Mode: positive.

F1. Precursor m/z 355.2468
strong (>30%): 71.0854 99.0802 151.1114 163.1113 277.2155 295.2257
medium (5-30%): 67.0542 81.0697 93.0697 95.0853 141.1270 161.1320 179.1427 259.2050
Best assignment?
C20H35O5+; most likely C20H34O5 as [M+H]+. No structure assigned. Retention time: 340 s.
Assigned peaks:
67.0542: C5H7+
71.0854: C5H11+
81.0697: C6H9+
93.0697: C7H9+
95.0853: C7H11+
99.0802: C6H11O+
141.1270: C9H17O+
151.1114: C10H15O+
161.1320: C12H17+
163.1113: C11H15O+
179.1427: C12H19O+
259.2050: C18H27O+ (C2H8O4 lost)
277.2155: C18H29O2+ (C2H6O3 lost)
295.2257: C18H31O3+ (C2H4O2 lost)

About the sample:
Sample origin: Alternaria
Acquired on: Q Exactive
This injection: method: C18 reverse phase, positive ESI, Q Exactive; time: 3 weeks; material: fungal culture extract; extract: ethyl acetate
Dataset: Chemical and Genetic Fungal Diversity
Keywords: LCMS, ALTERNARIA
